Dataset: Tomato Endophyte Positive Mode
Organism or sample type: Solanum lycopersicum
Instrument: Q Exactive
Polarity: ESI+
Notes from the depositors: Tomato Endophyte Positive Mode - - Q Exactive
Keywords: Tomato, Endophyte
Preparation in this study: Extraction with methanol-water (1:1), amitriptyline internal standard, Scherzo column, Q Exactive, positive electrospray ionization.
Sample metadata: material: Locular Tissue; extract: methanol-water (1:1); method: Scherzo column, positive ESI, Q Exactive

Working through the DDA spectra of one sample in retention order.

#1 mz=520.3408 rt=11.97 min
86.097 21 C5H12N+
104.107 2
125.000 12 C2H6O4P+
184.074 100 C5H15NO4P+
-> Ion C26H51NO7P+, likely [M+H]+ of C26H50NO7P; structure open.

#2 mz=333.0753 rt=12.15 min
91.054 7 C7H7+
116.017 21 C4H6NOS+
117.058 12 C8H7N+•
118.065 5 C8H8N+
144.012 6 C5H6NO2S+
149.029 6
150.038 25 C8H8NS+
154.050 11 C7H8NO3+
166.032 12 C8H8NOS+
168.048 6 C8H10NOS+
172.061 7 C7H10NO4+
176.016 7 C9H6NOS+
178.033 28 C9H8NOS+
184.061 14 C8H10NO4+
194.027 100 C9H8NO2S+
195.035 13 C9H9NO2S+•
196.043 24 C9H10NO2S+
212.038 19 C9H10NO3S+
214.054 6 C9H12NO3S+
222.022 45 C10H8NO3S+
230.049 17 C9H12NO4S+
233.056 6 C11H9N2O4+
251.067 40 C11H11N2O5+
269.082 21
287.070 5 C11H15N2O5S+
297.054 23 C12H13N2O5S+
315.065 66 C12H15N2O6S+
333.077 10 C12H17N2O7S+ (precursor)
-> Ion C12H17N2O7S+, likely [M+H]+ of C12H16N2O7S; structure open. Likely class: Carboxylic acids and derivatives.

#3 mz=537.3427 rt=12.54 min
81.070 5 C6H9+
93.070 3
95.086 5 C7H11+
107.086 5 C8H11+
109.065 6 C7H9O+
109.101 3
119.085 4
121.102 4 C9H13+
123.081 27 C8H11O+
133.101 3
135.117 3
137.096 3
147.117 3
179.143 81 C12H19O+
193.159 3
275.201 9 C18H27O2+
282.279 8
331.263 19 C22H35O2+
333.279 12 C22H37O2+
349.275 5 C22H37O3+
351.290 5 C22H39O3+
367.249 10 C21H35O5+
405.304 3
423.311 100 C25H43O5+
424.320 6
425.327 32 C25H45O5+
445.296 3
537.345 10 C30H49O8+ (precursor)
-> Composition C30H49O8+; not identified further.

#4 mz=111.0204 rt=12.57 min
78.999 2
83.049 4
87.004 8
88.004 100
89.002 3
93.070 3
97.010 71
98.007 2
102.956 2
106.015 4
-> Unknown.

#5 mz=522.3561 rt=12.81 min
86.097 20 C5H12N+
125.000 11 C2H6O4P+
184.074 100 C5H15NO4P+
337.274 3
522.354 5 C26H53NO7P+ (precursor)
-> Composition C26H53NO7P+; not identified further. Likely class: Glycerophospholipids.

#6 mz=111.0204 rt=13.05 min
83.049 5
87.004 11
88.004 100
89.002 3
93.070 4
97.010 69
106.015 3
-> No confident match or formula.

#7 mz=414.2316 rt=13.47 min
79.054 18 C6H7+
81.070 38 C6H9+
83.086 13 C6H11+
91.054 9 C7H7+
93.070 30 C7H9+
94.065 8 C6H8N+
95.086 31 C7H11+
97.101 12 C7H13+
99.027 8 C5H7S+
107.086 17 C8H11+
109.101 13 C8H13+
119.086 10 C9H11+
121.102 28 C9H13+
133.101 9 C10H13+
139.112 26 C9H15O+
167.090 15 C10H15S+
183.121 15 C11H19S+
277.216 12 C18H29O2+
305.193 9 C19H29OS+
307.209 27 C19H31OS+
322.220 34 C19H32NOS+
325.220 39 C19H33O2S+
340.231 67 C19H34NO2S+
350.216 78 C20H32NO2S+
368.226 46 C20H34NO3S+
378.211 100 C21H32NO3S+
396.221 44 C21H34NO4S+
414.231 69 C21H36NO5S+ (precursor)
-> Composition C21H36NO5S+; not identified further.

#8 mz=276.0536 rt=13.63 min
86.990 16 C3H3OS+
105.001 12 C3H5O2S+
108.044 17 C6H6NO+
109.101 7 C8H13+
110.060 17 C6H8NO+
117.057 6
118.029 17 C7H4NO+
126.055 20 C6H8NO2+
136.039 12 C7H6NO2+
150.037 19 C8H8NS+
154.050 81 C7H8NO3+
166.033 15 C8H8NOS+
166.050 10 C8H8NO3+
168.996 9 C7H5O3S+
172.060 18 C7H10NO4+
176.017 25 C9H6NOS+
184.043 7 C8H10NO2S+
184.061 19 C8H10NO4+
194.027 26 C9H8NO2S+
195.011 18 C9H7O3S+
196.043 8 C9H10NO2S+
212.038 54 C9H10NO3S+
222.023 62 C10H8NO3S+
230.048 59 C9H12NO4S+
240.033 26 C10H10NO4S+
248.059 8 C9H14NO5S+
258.043 89 C10H12NO5S+
276.054 100 C10H14NO6S+ (precursor)
-> Ion C10H14NO6S+, likely [M+H]+ of C10H13NO6S; structure open.

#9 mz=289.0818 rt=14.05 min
87.008 3
130.051 16 C5H8NO3+
130.065 49 C9H8N+
132.045 68 C8H6NO+
132.081 8 C9H10N+
144.030 3
146.060 2
157.076 59 C10H9N2+
158.060 100 C10H8NO+
159.092 17 C10H11N2+
175.087 21 C10H11N2O+
184.076 3
185.071 17 C11H9N2O+
186.055 11 C11H8NO2+
197.071 2
199.087 10 C12H11N2O+
201.066 2
201.102 2
203.082 27 C11H11N2O2+
225.067 3
227.083 12 C13H11N2O2+
243.077 7 C13H11N2O3+
245.092 11 C13H13N2O3+
261.087 3
271.072 17 C14H11N2O4+
289.083 9 C14H13N2O5+ (precursor)
-> Composition C14H13N2O5+; not identified further.

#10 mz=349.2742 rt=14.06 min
81.070 9 C6H9+
83.086 5 C6H11+
93.070 4 C7H9+
95.086 10 C7H11+
105.070 3
107.086 5 C8H11+
109.065 13 C7H9O+
109.102 8 C8H13+
111.081 3 C7H11O+
119.086 4 C9H11+
121.101 5 C9H13+
123.081 58 C8H11O+
123.117 3 C9H15+
133.102 3 C10H13+
135.080 4 C9H11O+
135.117 3 C10H15+
137.096 5 C9H13O+
147.117 3 C11H15+
149.133 3 C11H17+
161.133 3
179.143 82 C12H19O+
275.200 3
293.211 17 C18H29O3+
331.263 4 C22H35O2+
349.274 100 C22H37O3+ (precursor)
-> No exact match. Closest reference: FA 20:3 ([M+H]+ 307.2632), shifted by +42.0106 (+C2H2O). (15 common, 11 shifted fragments) Ion C22H37O3+, neutral C22H36O3. The link is tentative.

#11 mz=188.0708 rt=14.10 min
72.937 7
81.034 6 C5H5O+
84.045 5 C4H6NO+
87.044 23
90.948 9
100.076 12
102.055 7
102.091 7
113.964 9
115.054 15 C9H7+
116.963 10
118.065 41 C8H8N+
123.965 3
128.071 34
131.974 7
134.974 13
142.066 24 C10H8N+
143.073 8
144.081 20 C10H10N+
146.060 81 C9H8NO+
146.081 7
160.075 3
164.985 42
165.022 21
170.060 100 C11H8NO+
170.082 4
170.118 5
188.071 65 C11H10NO2+ (precursor)
-> Composition C11H10NO2+; not identified further.

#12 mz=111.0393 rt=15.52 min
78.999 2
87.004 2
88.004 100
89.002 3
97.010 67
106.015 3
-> Unassigned.

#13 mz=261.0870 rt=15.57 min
74.024 6 C2H4NO2+
79.054 3
81.070 3
85.029 3
93.070 5 C7H9+
95.085 4
107.086 3
118.065 4
121.101 4
130.065 15 C9H8N+
135.117 3
142.065 13 C10H8N+
144.080 2
145.076 27 C9H9N2+
146.060 2
149.133 4
157.076 2
158.060 21 C10H8NO+
163.149 5
170.060 84 C11H8NO+
173.071 4 C10H9N2O+
174.056 3
188.071 100 C11H10NO2+
202.050 3
215.082 2
243.211 5
261.084 2 C13H13N2O4+ (precursor)
-> Ion formula probably C13H13N2O4+.
Structure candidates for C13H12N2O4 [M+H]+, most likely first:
0.38 O=C(O)C1Cc2c([nH]c3ccccc23)C(C(=O)O)N1
0.04 O=CC(=O)NC(Cc1c[nH]c2ccccc12)C(=O)O (in silico)
0.58 other

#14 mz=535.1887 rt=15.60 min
84.045 85 C4H6NO+
102.055 42 C4H8NO2+
122.061 5 C7H8NO+
129.067 2
130.050 83 C5H8NO3+
148.061 100 C5H10NO4+
150.055 4
168.066 34 C8H10NO3+
170.810 2
178.050 2
195.077 5 C9H11N2O3+
196.061 9 C9H10NO4+
206.045 5 C10H8NO4+
213.088 4 C9H13N2O4+
214.072 23 C9H12NO5+
241.082 13 C10H13N2O5+
242.067 8 C10H12NO6+
259.093 15 C10H15N2O6+
260.078 3
277.076 4
277.103 65 C10H17N2O7+
343.113 5 C14H19N2O8+
406.146 34 C15H24N3O10+
447.349 4
450.257 2
535.193 16 C20H31N4O13+ (precursor)
-> Ion C20H31N4O13+, likely [M+H]+ of C20H30N4O13; structure open.
Structure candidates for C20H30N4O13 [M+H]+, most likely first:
0.15 NC(CCC(=O)NC(CCC(=O)NC(CCC(=O)NC(CCC(=O)O)C(=O)O)C(=O)O)C(=O)O)C(=O)O (in silico)
0.14 NC(CCC(=O)NC(CCC(=O)NC(CCC(=O)O)C(=O)NC(CCC(=O)O)C(=O)O)C(=O)O)C(=O)O
0.10 NC(CCC(=O)NC(CCC(=O)O)C(=O)NC(CCC(=O)NC(CCC(=O)O)C(=O)O)C(=O)O)C(=O)O
0.61 other
